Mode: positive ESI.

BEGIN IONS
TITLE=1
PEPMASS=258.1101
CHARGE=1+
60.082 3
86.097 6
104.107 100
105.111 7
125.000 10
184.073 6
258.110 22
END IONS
Glycero-3-phosphocholine, C8H21NO6P, [M]+, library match (level 2). SMILES C[N+](C)(C)CCOP(=O)(O)OCC(O)CO. Retention time: 18 s.
Peak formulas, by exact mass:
- 60.082 C3H10N+
- 86.097 C5H12N+
- 104.107 C5H14NO+
- 125.000 C2H6O4P+
- 184.073 C5H15NO4P+ loss of C3H6O2
- 258.110 C8H21NO6P+ (precursor)

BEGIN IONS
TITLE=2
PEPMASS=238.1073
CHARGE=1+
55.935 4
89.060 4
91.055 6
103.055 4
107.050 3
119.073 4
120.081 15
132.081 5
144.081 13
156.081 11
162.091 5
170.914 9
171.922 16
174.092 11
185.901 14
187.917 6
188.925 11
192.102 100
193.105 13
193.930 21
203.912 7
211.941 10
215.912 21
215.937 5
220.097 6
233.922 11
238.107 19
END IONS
Ion C12H16NO4+, likely [M+H]+ of C12H15NO4; structure open. Confidence 0.94. Retention time: 31 s.
Peak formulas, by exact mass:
- 89.060 C4H9O2+
- 91.055 C7H7+
- 120.081 C8H10N+
- 132.081 C9H10N+
- 144.081 C10H10N+ loss of C2H6O4
- 156.081 C11H10N+ loss of CH6O4
- 162.091 C10H12NO+ loss of C2H4O3
- 174.092 C11H12NO+ loss of CH2O2 + H2O
- 192.102 C11H14NO2+ loss of CH2O2
- 220.097 C12H14NO3+ loss of H2O
- 238.107 C12H16NO4+ (precursor)

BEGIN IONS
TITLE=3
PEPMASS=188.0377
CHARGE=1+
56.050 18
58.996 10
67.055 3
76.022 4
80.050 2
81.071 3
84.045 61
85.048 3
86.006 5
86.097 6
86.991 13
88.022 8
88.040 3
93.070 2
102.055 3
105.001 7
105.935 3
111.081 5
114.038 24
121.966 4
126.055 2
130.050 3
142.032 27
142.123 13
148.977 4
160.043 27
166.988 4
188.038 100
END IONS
Ion formula C7H10NO3S+; adduct and structure open. Confidence 1.00. Retention time: 41 s.
Peak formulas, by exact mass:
- 56.050 C3H6N+
- 58.996 C2H3S+
- 67.055 C5H7+
- 76.022 C2H6NS+
- 80.050 C5H6N+
- 81.071 C6H9+
- 84.045 C4H6NO+
- 86.006 C3H4NS+
- 86.991 C3H3OS+
- 88.022 C3H6NS+
- 88.040 C3H6NO2+ loss of C4H4OS
- 102.055 C4H8NO2+ loss of C3H2OS
- 105.001 C3H5O2S+ loss of C4H5NO
- 114.038 C5H8NS+ loss of C2H2O3
- 130.050 C5H8NO3+ loss of C2H2S
- 142.032 C6H8NOS+ loss of CH2O2
- 160.043 C6H10NO2S+ loss of CO
- 188.038 C7H10NO3S+ (precursor)

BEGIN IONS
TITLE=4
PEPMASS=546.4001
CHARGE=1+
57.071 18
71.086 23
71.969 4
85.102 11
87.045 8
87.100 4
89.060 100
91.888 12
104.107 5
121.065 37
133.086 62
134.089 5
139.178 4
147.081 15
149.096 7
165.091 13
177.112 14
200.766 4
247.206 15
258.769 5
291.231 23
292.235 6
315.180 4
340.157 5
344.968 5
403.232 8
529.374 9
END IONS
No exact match. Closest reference: Nonoxynol-9, CCCCCCCCCc1ccc(OCCOCCOCCOCCOCCOCCOCCOCCOCCO)cc1 ([M+NH4]+ 634.4525), shifted by -88.0524 (-C4H8O2). So [M+NH4]+ of C29H52O8. The scaffold is a hypothesis. Retention time: 352 s.
Peak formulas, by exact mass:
- 57.071 C4H9+
- 71.086 C5H11+
- 85.102 C6H13+
- 87.045 C4H7O2+
- 121.065 C8H9O+
- 147.081 C10H11O+
- 149.096 C10H13O+
- 165.091 C10H13O2+
- 247.206 C17H27O+
- 529.374 C29H53O8+ loss of NH3

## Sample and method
Source: Homo sapiens
Mass spectrometer: Q Exactive
Study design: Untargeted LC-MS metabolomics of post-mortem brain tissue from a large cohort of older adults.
Material: brain tissue
Study: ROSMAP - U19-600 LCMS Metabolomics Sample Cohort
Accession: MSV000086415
